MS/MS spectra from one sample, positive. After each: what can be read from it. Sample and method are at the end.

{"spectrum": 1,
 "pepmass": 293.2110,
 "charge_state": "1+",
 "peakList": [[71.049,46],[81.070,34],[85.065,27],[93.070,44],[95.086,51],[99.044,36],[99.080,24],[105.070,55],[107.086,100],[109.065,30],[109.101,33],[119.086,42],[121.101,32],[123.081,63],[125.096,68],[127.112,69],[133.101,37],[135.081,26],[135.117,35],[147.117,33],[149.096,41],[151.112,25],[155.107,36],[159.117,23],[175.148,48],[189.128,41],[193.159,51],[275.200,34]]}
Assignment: Ion formula C18H29O3+; adduct and structure open. tR 209 s.
Peaks: 71.049 C4H7O+; 81.070 C6H9+; 85.065 C5H9O+; 93.070 C7H9+; 95.086 C7H11+ (loss of C11H18O3); 99.044 C5H7O2+ (loss of C13H22O); 99.080 C6H11O+ (loss of C12H18O2); 105.070 C8H9+ (loss of C10H20O3); 107.086 C8H11+ (loss of C10H18O3); 109.065 C7H9O+ (loss of C11H20O2); 109.101 C8H13+ (loss of C10H16O3); 119.086 C9H11+ (loss of C9H18O3); 121.101 C9H13+ (loss of C9H16O3); 123.081 C8H11O+ (loss of C10H18O2); 125.096 C8H13O+ (loss of C10H16O2); 127.112 C8H15O+ (loss of C10H14O2); 133.101 C10H13+ (loss of C8H16O3); 135.081 C9H11O+ (loss of C9H18O2); 135.117 C10H15+ (loss of C8H14O3); 147.117 C11H15+ (loss of C7H14O3); 149.096 C10H13O+ (loss of C8H16O2); 151.112 C10H15O+ (loss of C8H14O2); 155.107 C9H15O2+ (loss of C9H14O); 159.117 C12H15+ (loss of C6H14O3); 175.148 C13H19+ (loss of C5H10O3); 189.128 C13H17O+ (loss of C5H12O2); 193.159 C13H21O+ (loss of C5H8O2); 275.200 C18H27O2+ (loss of H2O)

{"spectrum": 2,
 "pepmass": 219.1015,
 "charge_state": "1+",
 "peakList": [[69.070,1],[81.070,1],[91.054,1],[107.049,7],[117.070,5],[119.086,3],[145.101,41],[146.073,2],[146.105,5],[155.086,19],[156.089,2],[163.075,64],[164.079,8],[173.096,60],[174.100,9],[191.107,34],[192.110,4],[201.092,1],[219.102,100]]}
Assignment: Ion formula C13H15O3+; adduct and structure open. Likely class: Phenylpropanoic acids. tR 211 s.
Peaks: 107.049 C7H7O+ (loss of C6H8O2); 117.070 C9H9+ (loss of C4H6O3); 119.086 C9H11+ (loss of C4H4O3); 145.101 C11H13+ (loss of C2H2O3); 155.086 C12H11+ (loss of CH2O2 + H2O); 163.075 C10H11O2+ (loss of C3H4O); 173.096 C12H13O+ (loss of CH2O2); 191.107 C12H15O2+ (loss of CO); 219.102 C13H15O3+ precursor

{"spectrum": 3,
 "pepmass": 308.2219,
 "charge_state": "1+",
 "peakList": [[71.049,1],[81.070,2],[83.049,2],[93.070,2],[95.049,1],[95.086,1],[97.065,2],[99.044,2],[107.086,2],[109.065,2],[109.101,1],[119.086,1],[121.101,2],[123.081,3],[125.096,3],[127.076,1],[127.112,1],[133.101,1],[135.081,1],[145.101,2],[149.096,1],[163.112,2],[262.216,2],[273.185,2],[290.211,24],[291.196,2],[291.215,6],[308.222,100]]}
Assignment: Ion formula C18H30NO3+; adduct and structure open. tR 211 s.
Peaks: 71.049 C4H7O+; 81.070 C6H9+; 83.049 C5H7O+; 93.070 C7H9+; 95.049 C6H7O+; 95.086 C7H11+; 97.065 C6H9O+; 99.044 C5H7O2+; 107.086 C8H11+; 109.065 C7H9O+ (loss of C11H21NO2); 109.101 C8H13+ (loss of C10H17NO3); 119.086 C9H11+ (loss of C9H19NO3); 121.101 C9H13+ (loss of C9H17NO3); 123.081 C8H11O+ (loss of C10H19NO2); 125.096 C8H13O+ (loss of C10H17NO2); 127.076 C7H11O2+ (loss of C11H19NO); 127.112 C8H15O+ (loss of C10H15NO2); 133.101 C10H13+ (loss of C8H17NO3); 135.081 C9H11O+ (loss of C9H19NO2); 145.101 C11H13+ (loss of C7H17NO3); 149.096 C10H13O+ (loss of C8H17NO2); 163.112 C11H15O+ (loss of C7H15NO2); 262.216 C17H28NO+ (loss of CH2O2); 273.185 C18H25O2+ (loss of H2O + NH3); 290.211 C18H28NO2+ (loss of H2O); 291.196 C18H27O3+ (loss of NH3); 308.222 C18H30NO3+ precursor

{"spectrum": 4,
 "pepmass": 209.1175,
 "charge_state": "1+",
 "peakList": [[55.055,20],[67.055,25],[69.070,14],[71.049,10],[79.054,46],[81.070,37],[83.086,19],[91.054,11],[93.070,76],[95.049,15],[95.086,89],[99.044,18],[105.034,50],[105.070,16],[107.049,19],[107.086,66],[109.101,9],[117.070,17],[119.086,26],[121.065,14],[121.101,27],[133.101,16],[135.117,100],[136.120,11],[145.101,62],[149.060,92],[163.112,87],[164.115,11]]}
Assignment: Ion formula C12H17O3+; adduct and structure open. tR 213 s.
Peaks: 55.055 C4H7+ (loss of C8H10O3); 67.055 C5H7+ (loss of C7H10O3); 69.070 C5H9+ (loss of C7H8O3); 71.049 C4H7O+ (loss of C8H10O2); 79.054 C6H7+ (loss of C6H10O3); 81.070 C6H9+ (loss of C6H8O3); 83.086 C6H11+ (loss of C6H6O3); 91.054 C7H7+ (loss of C5H10O3); 93.070 C7H9+ (loss of C5H8O3); 95.049 C6H7O+ (loss of C6H10O2); 95.086 C7H11+ (loss of C5H6O3); 99.044 C5H7O2+ (loss of C7H10O); 105.034 C7H5O+ (loss of C5H12O2); 105.070 C8H9+ (loss of C4H8O3); 107.049 C7H7O+ (loss of C5H10O2); 107.086 C8H11+ (loss of C4H6O3); 109.101 C8H13+ (loss of C4H4O3); 117.070 C9H9+ (loss of C3H8O3); 119.086 C9H11+ (loss of C3H6O3); 121.065 C8H9O+ (loss of C4H8O2); 121.101 C9H13+ (loss of C3H4O3); 133.101 C10H13+ (loss of C2H4O3); 135.117 C10H15+ (loss of C2H2O3); 145.101 C11H13+ (loss of CH2O2 + H2O); 149.060 C9H9O2+ (loss of C3H8O); 163.112 C11H15O+ (loss of CH2O2)

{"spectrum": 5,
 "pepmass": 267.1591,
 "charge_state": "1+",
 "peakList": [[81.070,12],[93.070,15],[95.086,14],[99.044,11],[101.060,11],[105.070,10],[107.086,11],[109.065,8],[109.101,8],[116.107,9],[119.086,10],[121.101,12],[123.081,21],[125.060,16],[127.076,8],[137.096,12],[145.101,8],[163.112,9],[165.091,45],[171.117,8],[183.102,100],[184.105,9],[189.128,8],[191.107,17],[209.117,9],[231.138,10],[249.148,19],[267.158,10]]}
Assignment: Ion formula C15H23O4+; adduct and structure open. tR 214 s.
Peaks: 81.070 C6H9+ (loss of C9H14O4); 93.070 C7H9+ (loss of C8H14O4); 95.086 C7H11+ (loss of C8H12O4); 99.044 C5H7O2+ (loss of C10H16O2); 101.060 C5H9O2+ (loss of C10H14O2); 105.070 C8H9+ (loss of C7H14O4); 107.086 C8H11+ (loss of C7H12O4); 109.065 C7H9O+ (loss of C8H14O3); 109.101 C8H13+ (loss of C7H10O4); 119.086 C9H11+ (loss of C6H12O4); 121.101 C9H13+ (loss of C6H10O4); 123.081 C8H11O+ (loss of C7H12O3); 125.060 C7H9O2+ (loss of C8H14O2); 127.076 C7H11O2+ (loss of C8H12O2); 137.096 C9H13O+ (loss of C6H10O3); 145.101 C11H13+ (loss of C4H10O4); 163.112 C11H15O+ (loss of C4H8O3); 165.091 C10H13O2+ (loss of C5H10O2); 171.117 C13H15+ (loss of C2H8O4); 183.102 C10H15O3+ (loss of C5H8O); 189.128 C13H17O+ (loss of C2H6O3); 191.107 C12H15O2+ (loss of C3H8O2); 209.117 C12H17O3+ (loss of C3H6O); 231.138 C15H19O2+ (loss of 2 H2O); 249.148 C15H21O3+ (loss of H2O); 267.158 C15H23O4+ precursor

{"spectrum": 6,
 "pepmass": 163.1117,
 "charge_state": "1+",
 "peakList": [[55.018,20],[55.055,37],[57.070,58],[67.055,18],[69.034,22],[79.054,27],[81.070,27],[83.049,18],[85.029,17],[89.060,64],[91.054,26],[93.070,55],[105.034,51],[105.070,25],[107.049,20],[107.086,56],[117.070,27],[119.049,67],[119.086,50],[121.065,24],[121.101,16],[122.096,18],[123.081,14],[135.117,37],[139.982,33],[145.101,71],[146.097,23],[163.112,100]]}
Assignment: Ion formula C11H15O+; adduct and structure open. Possibly an in-source product of scan 4. tR 215 s.
Peaks: 55.018 C3H3O+ (loss of C8H12); 55.055 C4H7+ (loss of C7H8O); 57.070 C4H9+ (loss of C7H6O); 67.055 C5H7+ (loss of C6H8O); 69.034 C4H5O+ (loss of C7H10); 79.054 C6H7+ (loss of C5H8O); 81.070 C6H9+ (loss of C5H6O); 83.049 C5H7O+ (loss of C6H8); 91.054 C7H7+ (loss of C4H8O); 93.070 C7H9+ (loss of C4H6O); 105.034 C7H5O+ (loss of C4H10); 105.070 C8H9+ (loss of C3H6O); 107.049 C7H7O+ (loss of C4H8); 107.086 C8H11+ (loss of C3H4O); 117.070 C9H9+ (loss of C2H6O); 119.049 C8H7O+ (loss of C3H8); 119.086 C9H11+ (loss of C2H4O); 121.065 C8H9O+ (loss of C3H6); 121.101 C9H13+ (loss of C2H2O); 123.081 C8H11O+ (loss of C3H4); 135.117 C10H15+ (loss of CO); 145.101 C11H13+ (loss of H2O); 163.112 C11H15O+ precursor

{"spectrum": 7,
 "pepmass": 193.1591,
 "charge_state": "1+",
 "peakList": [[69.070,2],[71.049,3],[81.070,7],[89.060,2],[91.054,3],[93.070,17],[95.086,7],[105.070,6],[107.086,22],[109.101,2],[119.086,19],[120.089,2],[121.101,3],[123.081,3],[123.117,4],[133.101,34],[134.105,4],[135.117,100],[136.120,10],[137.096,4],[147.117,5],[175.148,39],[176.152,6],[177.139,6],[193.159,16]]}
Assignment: Ion C13H21O+, likely [M+H]+ of C13H20O; structure open. tR 219 s.
Peaks: 81.070 C6H9+ (loss of C7H12O); 93.070 C7H9+ (loss of C6H12O); 95.086 C7H11+ (loss of C6H10O); 105.070 C8H9+ (loss of C5H12O); 107.086 C8H11+ (loss of C5H10O); 119.086 C9H11+ (loss of C4H10O); 123.117 C9H15+ (loss of C4H6O); 133.101 C10H13+ (loss of C3H8O); 135.117 C10H15+ (loss of C3H6O); 137.096 C9H13O+ (loss of C4H8); 147.117 C11H15+ (loss of C2H6O); 175.148 C13H19+ (loss of H2O); 193.159 C13H21O+ precursor
Candidates for C13H20O [M+H]+, with the chance of each: Ionone, CC(=O)C=CC1C(C)=CCCC1(C)C: 10%; 1-(3-methyl-6-prop-1-en-2-ylcyclohex-2-en-1-yl)propan-2-one, C=C(C)C1CCC(C)=CC1CC(C)=O: 5%; pseudoionone, CC(=O)C=CC=C(C)CCC=C(C)C: 4%; something else: 81%

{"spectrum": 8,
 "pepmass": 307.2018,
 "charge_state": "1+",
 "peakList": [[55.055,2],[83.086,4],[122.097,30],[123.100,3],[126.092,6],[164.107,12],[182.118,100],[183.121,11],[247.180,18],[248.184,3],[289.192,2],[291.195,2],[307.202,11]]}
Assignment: Ion formula probably C17H27N2O3+. tR 220 s.
Peaks: 122.097 C8H12N+ (loss of C9H15NO3); 126.092 C7H12NO+ (loss of C10H15NO2); 164.107 C10H14NO+ (loss of C7H13NO2); 182.118 C10H16NO2+ (loss of C7H11NO); 247.180 C15H23N2O+ (loss of C2H4O2); 307.202 C17H27N2O3+ precursor

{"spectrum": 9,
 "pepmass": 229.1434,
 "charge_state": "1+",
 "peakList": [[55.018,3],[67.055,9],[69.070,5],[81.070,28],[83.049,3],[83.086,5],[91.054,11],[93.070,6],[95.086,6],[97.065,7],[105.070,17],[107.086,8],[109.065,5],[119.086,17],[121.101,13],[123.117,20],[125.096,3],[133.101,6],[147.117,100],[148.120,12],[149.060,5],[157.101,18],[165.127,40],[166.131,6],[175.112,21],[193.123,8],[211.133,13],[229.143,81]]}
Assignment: Level 3: C12H20O4 | [M+H]+ | FA 12:2;O2 or isomer. The places of the oxygens and of any double bond are not determined. Belongs to fatty acid. tR 220 s.
Peaks: 55.018 C3H3O+ (loss of C9H18O3); 67.055 C5H7+ (loss of C7H14O4); 69.070 C5H9+ (loss of C7H12O4); 81.070 C6H9+ (loss of C6H12O4); 83.049 C5H7O+ (loss of C7H14O3); 83.086 C6H11+ (loss of C6H10O4); 91.054 C7H7+ (loss of C5H14O4); 93.070 C7H9+ (loss of C5H12O4); 95.086 C7H11+ (loss of C5H10O4); 97.065 C6H9O+ (loss of C6H12O3); 105.070 C8H9+ (loss of C4H12O4); 107.086 C8H11+ (loss of C4H10O4); 109.065 C7H9O+ (loss of C5H12O3); 119.086 C9H11+ (loss of C3H10O4); 121.101 C9H13+ (loss of C3H8O4); 123.117 C9H15+ (loss of C3H6O4); 133.101 C10H13+ (loss of C2H8O4); 147.117 C11H15+ (loss of CH6O4); 157.101 C12H13+ (loss of H8O4); 165.127 C11H17O+ (loss of CH2O2 + H2O); 175.112 C12H15O+ (loss of 3 H2O); 193.123 C12H17O2+ (loss of 2 H2O); 229.143 C12H21O4+ precursor

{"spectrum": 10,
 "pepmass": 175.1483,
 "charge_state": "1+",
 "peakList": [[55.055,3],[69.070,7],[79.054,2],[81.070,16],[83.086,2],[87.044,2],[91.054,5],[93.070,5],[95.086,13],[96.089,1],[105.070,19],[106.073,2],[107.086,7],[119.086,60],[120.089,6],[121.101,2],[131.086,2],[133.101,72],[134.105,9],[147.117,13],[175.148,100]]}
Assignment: Ion formula C13H19+; adduct and structure open. tR 220 s.
Peaks: 55.055 C4H7+ (loss of C9H12); 69.070 C5H9+ (loss of C8H10); 81.070 C6H9+ (loss of C7H10); 91.054 C7H7+ (loss of C6H12); 93.070 C7H9+ (loss of C6H10); 95.086 C7H11+ (loss of C6H8); 105.070 C8H9+ (loss of C5H10); 107.086 C8H11+ (loss of C5H8); 119.086 C9H11+ (loss of C4H8); 133.101 C10H13+ (loss of C3H6); 147.117 C11H15+ (loss of C2H4); 175.148 C13H19+ precursor
Candidates for C13H20O [M+H-H2O]+, with the chance of each: 2,5,5-trimethyl-1,3,6,7-tetrahydronaphthalen-2-ol, CC1(O)CC=C2C(=CCCC2(C)C)C1: 12%; CC1=CC2=CC(O)CC(C)(C)C2CC1 (in silico): 3%; something else: 85%

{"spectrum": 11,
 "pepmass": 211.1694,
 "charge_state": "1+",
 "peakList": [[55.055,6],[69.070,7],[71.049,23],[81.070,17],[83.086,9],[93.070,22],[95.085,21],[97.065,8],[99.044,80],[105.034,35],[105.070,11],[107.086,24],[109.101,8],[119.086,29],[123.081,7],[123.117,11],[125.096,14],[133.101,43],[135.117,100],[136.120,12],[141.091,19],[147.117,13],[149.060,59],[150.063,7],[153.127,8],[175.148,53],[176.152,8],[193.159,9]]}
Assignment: Ion C13H23O2+, likely [M+H]+ of C13H22O2; structure open. tR 221 s.
Peaks: 55.055 C4H7+ (loss of C9H16O2); 69.070 C5H9+ (loss of C8H14O2); 71.049 C4H7O+ (loss of C9H16O); 81.070 C6H9+ (loss of C7H14O2); 83.086 C6H11+ (loss of C7H12O2); 93.070 C7H9+ (loss of C6H14O2); 95.085 C7H11+ (loss of C6H12O2); 97.065 C6H9O+ (loss of C7H14O); 99.044 C5H7O2+ (loss of C8H16); 105.070 C8H9+ (loss of C5H14O2); 107.086 C8H11+ (loss of C5H12O2); 109.101 C8H13+ (loss of C5H10O2); 123.081 C8H11O+ (loss of C5H12O); 123.117 C9H15+ (loss of C4H8O2); 125.096 C8H13O+ (loss of C5H10O); 133.101 C10H13+ (loss of C3H10O2); 135.117 C10H15+ (loss of C3H8O2); 141.091 C8H13O2+ (loss of C5H10); 147.117 C11H15+ (loss of C2H8O2); 153.127 C10H17O+ (loss of C3H6O); 175.148 C13H19+ (loss of 2 H2O); 193.159 C13H21O+ (loss of H2O)

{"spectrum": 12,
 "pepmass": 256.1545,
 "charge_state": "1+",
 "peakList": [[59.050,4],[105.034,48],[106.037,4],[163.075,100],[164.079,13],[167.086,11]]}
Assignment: Ion formula C13H22NO4+; adduct and structure open. Likely class: Benzene and substituted derivatives. tR 228 s.
Peaks: 105.034 C7H5O+ (loss of C6H17NO3); 163.075 C10H11O2+ (loss of C3H11NO2); 167.086 C13H11+ (loss of H11NO4)

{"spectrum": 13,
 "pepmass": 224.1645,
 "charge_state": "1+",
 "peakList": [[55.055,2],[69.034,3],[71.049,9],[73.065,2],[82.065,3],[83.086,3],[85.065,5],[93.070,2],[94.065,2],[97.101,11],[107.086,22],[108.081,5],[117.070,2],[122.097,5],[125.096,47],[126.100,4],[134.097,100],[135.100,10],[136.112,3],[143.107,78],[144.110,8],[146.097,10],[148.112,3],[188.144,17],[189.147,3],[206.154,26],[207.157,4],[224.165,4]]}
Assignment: Ion formula C13H22NO2+; adduct and structure open. tR 231 s.
Peaks: 71.049 C4H7O+ (loss of C9H15NO); 85.065 C5H9O+ (loss of C8H13NO); 97.101 C7H13+ (loss of C6H9NO2); 107.086 C8H11+ (loss of C5H11NO2); 108.081 C7H10N+ (loss of C6H12O2); 122.097 C8H12N+ (loss of C5H10O2); 125.096 C8H13O+ (loss of C5H9NO); 134.097 C9H12N+ (loss of C4H10O2); 143.107 C8H15O2+ (loss of C5H7N); 146.097 C10H12N+ (loss of C3H10O2); 188.144 C13H18N+ (loss of 2 H2O); 206.154 C13H20NO+ (loss of H2O); 224.165 C13H22NO2+ precursor

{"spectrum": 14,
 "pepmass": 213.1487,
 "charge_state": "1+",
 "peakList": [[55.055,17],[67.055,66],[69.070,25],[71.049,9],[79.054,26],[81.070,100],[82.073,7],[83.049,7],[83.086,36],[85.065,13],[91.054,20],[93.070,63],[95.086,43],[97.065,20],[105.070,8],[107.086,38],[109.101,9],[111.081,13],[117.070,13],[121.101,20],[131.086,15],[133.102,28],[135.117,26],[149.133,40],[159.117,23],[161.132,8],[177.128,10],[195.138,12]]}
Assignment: Ion formula C12H21O3+; adduct and structure open. tR 231 s.
Peaks: 55.055 C4H7+ (loss of C8H14O3); 67.055 C5H7+ (loss of C7H14O3); 69.070 C5H9+ (loss of C7H12O3); 71.049 C4H7O+ (loss of C8H14O2); 79.054 C6H7+ (loss of C6H14O3); 81.070 C6H9+ (loss of C6H12O3); 83.049 C5H7O+ (loss of C7H14O2); 83.086 C6H11+ (loss of C6H10O3); 85.065 C5H9O+ (loss of C7H12O2); 91.054 C7H7+ (loss of C5H14O3); 93.070 C7H9+ (loss of C5H12O3); 95.086 C7H11+ (loss of C5H10O3); 97.065 C6H9O+ (loss of C6H12O2); 105.070 C8H9+ (loss of C4H12O3); 107.086 C8H11+ (loss of C4H10O3); 109.101 C8H13+ (loss of C4H8O3); 111.081 C7H11O+ (loss of C5H10O2); 117.070 C9H9+ (loss of C3H12O3); 121.101 C9H13+ (loss of C3H8O3); 131.086 C10H11+ (loss of C2H10O3); 133.102 C10H13+ (loss of C2H8O3); 135.117 C10H15+ (loss of C2H6O3); 149.133 C11H17+ (loss of CH2O2 + H2O); 159.117 C12H15+ (loss of 3 H2O); 177.128 C12H17O+ (loss of 2 H2O); 195.138 C12H19O2+ (loss of H2O)

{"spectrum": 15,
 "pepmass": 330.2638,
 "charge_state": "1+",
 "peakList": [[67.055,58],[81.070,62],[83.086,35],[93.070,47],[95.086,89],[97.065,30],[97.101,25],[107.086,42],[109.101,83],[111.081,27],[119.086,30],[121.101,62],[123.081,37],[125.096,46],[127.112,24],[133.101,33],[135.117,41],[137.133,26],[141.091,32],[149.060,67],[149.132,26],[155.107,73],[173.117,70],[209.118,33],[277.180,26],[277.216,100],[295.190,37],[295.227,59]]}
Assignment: Ion C18H36NO4+, likely [M+NH4]+ of C18H32O4; structure open. tR 233 s.
Peaks: 67.055 C5H7+; 81.070 C6H9+; 83.086 C6H11+; 93.070 C7H9+; 95.086 C7H11+; 97.065 C6H9O+; 97.101 C7H13+; 107.086 C8H11+; 109.101 C8H13+; 111.081 C7H11O+; 119.086 C9H11+; 121.101 C9H13+; 123.081 C8H11O+; 125.096 C8H13O+; 127.112 C8H15O+; 133.101 C10H13+ (loss of C8H23NO4); 135.117 C10H15+ (loss of C8H21NO4); 137.133 C10H17+ (loss of C8H19NO4); 141.091 C8H13O2+ (loss of C10H23NO2); 149.060 C9H9O2+ (loss of C9H27NO2); 149.132 C11H17+ (loss of C7H19NO4); 155.107 C9H15O2+ (loss of C9H21NO2); 173.117 C9H17O3+ (loss of C9H19NO); 277.216 C18H29O2+ (loss of 2 H2O + NH3); 295.227 C18H31O3+ (loss of H2O + NH3)

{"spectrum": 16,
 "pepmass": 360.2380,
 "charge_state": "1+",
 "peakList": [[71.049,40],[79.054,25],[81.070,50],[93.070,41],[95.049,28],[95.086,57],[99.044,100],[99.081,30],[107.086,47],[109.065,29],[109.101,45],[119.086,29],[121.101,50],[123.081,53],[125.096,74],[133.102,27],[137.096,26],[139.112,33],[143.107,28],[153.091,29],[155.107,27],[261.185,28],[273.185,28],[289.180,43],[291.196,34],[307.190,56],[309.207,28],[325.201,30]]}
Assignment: Ion formula C18H34NO6+; adduct and structure open. tR 237 s.
Peaks: 71.049 C4H7O+; 79.054 C6H7+; 81.070 C6H9+; 93.070 C7H9+; 95.049 C6H7O+; 95.086 C7H11+; 99.044 C5H7O2+; 99.081 C6H11O+; 107.086 C8H11+; 109.065 C7H9O+; 109.101 C8H13+; 119.086 C9H11+; 121.101 C9H13+; 123.081 C8H11O+; 125.096 C8H13O+; 133.102 C10H13+; 137.096 C9H13O+; 139.112 C9H15O+; 143.107 C8H15O2+; 153.091 C9H13O2+; 155.107 C9H15O2+; 261.185 C17H25O2+ (loss of CH9NO4); 289.180 C18H25O3+ (loss of H9NO3); 307.190 C18H27O4+ (loss of 2 H2O + NH3); 325.201 C18H29O5+ (loss of H2O + NH3)

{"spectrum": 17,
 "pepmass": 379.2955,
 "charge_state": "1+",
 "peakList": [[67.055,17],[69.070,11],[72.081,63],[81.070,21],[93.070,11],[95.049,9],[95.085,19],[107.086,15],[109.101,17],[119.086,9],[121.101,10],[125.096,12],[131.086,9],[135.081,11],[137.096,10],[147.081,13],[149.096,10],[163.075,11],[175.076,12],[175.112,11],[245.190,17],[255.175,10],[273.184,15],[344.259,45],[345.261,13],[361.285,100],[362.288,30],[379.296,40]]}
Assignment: Ion C22H39N2O3+, likely [M+H]+ of C22H38N2O3; structure open. tR 238 s.
Peaks: 67.055 C5H7+; 69.070 C5H9+; 72.081 C4H10N+; 81.070 C6H9+; 93.070 C7H9+; 95.049 C6H7O+; 95.085 C7H11+; 107.086 C8H11+; 109.101 C8H13+; 119.086 C9H11+; 121.101 C9H13+; 125.096 C8H13O+; 131.086 C10H11+; 135.081 C9H11O+; 137.096 C9H13O+; 147.081 C10H11O+; 149.096 C10H13O+; 163.075 C10H11O2+; 175.076 C11H11O2+; 175.112 C12H15O+; 245.190 C17H25O+ (loss of C5H14N2O2); 344.259 C22H34NO2+ (loss of H2O + NH3); 361.285 C22H37N2O2+ (loss of H2O); 379.296 C22H39N2O3+ precursor

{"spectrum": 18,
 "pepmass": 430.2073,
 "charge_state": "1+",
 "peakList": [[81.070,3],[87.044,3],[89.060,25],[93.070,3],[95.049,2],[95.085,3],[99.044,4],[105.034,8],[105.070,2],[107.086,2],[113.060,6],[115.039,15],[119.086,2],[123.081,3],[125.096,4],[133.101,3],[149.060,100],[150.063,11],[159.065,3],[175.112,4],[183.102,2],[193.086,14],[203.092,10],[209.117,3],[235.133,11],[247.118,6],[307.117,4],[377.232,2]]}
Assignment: Ion C20H32NO9+, likely [M+NH4]+ of C20H28O9; structure open. Likely class: Benzene and substituted derivatives. tR 240 s.
Peaks: 89.060 C4H9O2+; 105.034 C7H5O+; 113.060 C6H9O2+; 115.039 C5H7O3+; 149.060 C9H9O2+; 193.086 C11H13O3+; 203.092 C9H15O5+; 235.133 C14H19O3+ (loss of C6H13NO6); 247.118 C11H19O6+ (loss of C9H13NO3)
Candidates for C20H28O9 [M+NH4]+, with the chance of each: O=C(CCCC(=O)OCCOCCOC(=O)c1ccccc1)OCCOCCO (in silico): 13%; something else: 87%

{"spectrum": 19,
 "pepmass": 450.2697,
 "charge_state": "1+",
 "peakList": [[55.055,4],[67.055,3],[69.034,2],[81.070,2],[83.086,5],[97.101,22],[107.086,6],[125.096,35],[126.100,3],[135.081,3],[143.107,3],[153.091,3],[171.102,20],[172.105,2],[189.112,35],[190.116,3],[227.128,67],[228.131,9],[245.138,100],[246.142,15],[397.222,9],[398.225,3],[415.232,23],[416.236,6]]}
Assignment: Ion formula probably C21H40NO9+. tR 240 s.
Peaks: 55.055 C4H7+; 83.086 C6H11+; 97.101 C7H13+; 107.086 C8H11+; 125.096 C8H13O+; 171.102 C9H15O3+; 189.112 C9H17O4+; 227.128 C12H19O4+; 245.138 C12H21O5+; 397.222 C21H33O7+ (loss of 2 H2O + NH3); 415.232 C21H35O8+ (loss of H2O + NH3)

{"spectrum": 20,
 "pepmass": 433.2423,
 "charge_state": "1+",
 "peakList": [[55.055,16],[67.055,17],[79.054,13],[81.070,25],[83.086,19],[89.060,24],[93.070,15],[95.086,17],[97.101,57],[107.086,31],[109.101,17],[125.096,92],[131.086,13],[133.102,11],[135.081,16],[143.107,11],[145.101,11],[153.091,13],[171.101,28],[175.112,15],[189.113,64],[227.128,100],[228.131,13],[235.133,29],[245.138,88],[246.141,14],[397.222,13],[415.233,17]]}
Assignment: Ion formula probably C21H37O9+. tR 241 s.
Peaks: 55.055 C4H7+; 67.055 C5H7+; 79.054 C6H7+; 81.070 C6H9+; 83.086 C6H11+; 89.060 C4H9O2+; 93.070 C7H9+; 95.086 C7H11+; 97.101 C7H13+; 107.086 C8H11+; 109.101 C8H13+; 125.096 C8H13O+; 131.086 C10H11+; 133.102 C10H13+; 135.081 C9H11O+; 143.107 C8H15O2+; 145.101 C11H13+; 153.091 C9H13O2+; 171.101 C9H15O3+; 175.112 C12H15O+; 189.113 C9H17O4+; 227.128 C12H19O4+; 235.133 C14H19O3+ (loss of C7H18O6); 245.138 C12H21O5+ (loss of C9H16O4); 397.222 C21H33O7+ (loss of 2 H2O); 415.233 C21H35O8+ (loss of H2O)

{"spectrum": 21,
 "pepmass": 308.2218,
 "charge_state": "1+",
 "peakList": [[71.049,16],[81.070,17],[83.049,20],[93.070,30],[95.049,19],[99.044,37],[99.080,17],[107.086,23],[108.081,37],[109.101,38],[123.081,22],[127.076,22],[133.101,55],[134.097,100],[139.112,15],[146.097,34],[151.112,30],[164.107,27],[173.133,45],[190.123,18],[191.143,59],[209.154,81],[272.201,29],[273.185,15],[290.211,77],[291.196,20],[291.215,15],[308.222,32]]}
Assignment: Ion formula C18H30NO3+; adduct and structure open. tR 241 s.
Peaks: 71.049 C4H7O+; 81.070 C6H9+; 83.049 C5H7O+; 93.070 C7H9+; 95.049 C6H7O+; 99.044 C5H7O2+; 99.080 C6H11O+; 107.086 C8H11+; 108.081 C7H10N+; 109.101 C8H13+ (loss of C10H17NO3); 123.081 C8H11O+ (loss of C10H19NO2); 127.076 C7H11O2+ (loss of C11H19NO); 133.101 C10H13+ (loss of C8H17NO3); 134.097 C9H12N+ (loss of C9H18O3); 139.112 C9H15O+ (loss of C9H15NO2); 146.097 C10H12N+ (loss of C8H18O3); 151.112 C10H15O+ (loss of C8H15NO2); 164.107 C10H14NO+ (loss of C8H16O2); 173.133 C13H17+ (loss of C5H13NO3); 190.123 C12H16NO+ (loss of C6H14O2); 191.143 C13H19O+ (loss of C5H11NO2); 209.154 C13H21O2+ (loss of C5H9NO); 272.201 C18H26NO+ (loss of 2 H2O); 273.185 C18H25O2+ (loss of H2O + NH3); 290.211 C18H28NO2+ (loss of H2O); 291.196 C18H27O3+ (loss of NH3); 308.222 C18H30NO3+ precursor

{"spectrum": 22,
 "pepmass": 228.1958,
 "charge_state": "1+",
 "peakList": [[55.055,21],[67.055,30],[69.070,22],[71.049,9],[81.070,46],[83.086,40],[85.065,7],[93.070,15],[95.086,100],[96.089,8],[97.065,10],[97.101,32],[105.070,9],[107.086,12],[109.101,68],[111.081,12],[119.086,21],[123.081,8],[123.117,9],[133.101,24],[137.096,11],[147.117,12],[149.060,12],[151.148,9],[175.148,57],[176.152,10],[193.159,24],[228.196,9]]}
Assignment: Ion formula C13H26NO2+; adduct and structure open. Likely class: Fatty Acyls. tR 242 s.
Peaks: 55.055 C4H7+ (loss of C9H19NO2); 67.055 C5H7+ (loss of C8H19NO2); 69.070 C5H9+ (loss of C8H17NO2); 71.049 C4H7O+ (loss of C9H19NO); 81.070 C6H9+ (loss of C7H17NO2); 83.086 C6H11+ (loss of C7H15NO2); 85.065 C5H9O+ (loss of C8H17NO); 93.070 C7H9+ (loss of C6H17NO2); 95.086 C7H11+ (loss of C6H15NO2); 97.065 C6H9O+ (loss of C7H17NO); 97.101 C7H13+ (loss of C6H13NO2); 105.070 C8H9+ (loss of C5H17NO2); 107.086 C8H11+ (loss of C5H15NO2); 109.101 C8H13+ (loss of C5H13NO2); 111.081 C7H11O+ (loss of C6H15NO); 119.086 C9H11+ (loss of C4H15NO2); 123.081 C8H11O+ (loss of C5H15NO); 123.117 C9H15+ (loss of C4H11NO2); 133.101 C10H13+ (loss of C3H13NO2); 147.117 C11H15+ (loss of C2H11NO2); 151.148 C11H19+ (loss of C2H7NO2); 175.148 C13H19+ (loss of 2 H2O + NH3); 193.159 C13H21O+ (loss of H2O + NH3); 228.196 C13H26NO2+ precursor

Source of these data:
Sample origin: Homo sapiens
Mass spectrometer: Q Exactive
Study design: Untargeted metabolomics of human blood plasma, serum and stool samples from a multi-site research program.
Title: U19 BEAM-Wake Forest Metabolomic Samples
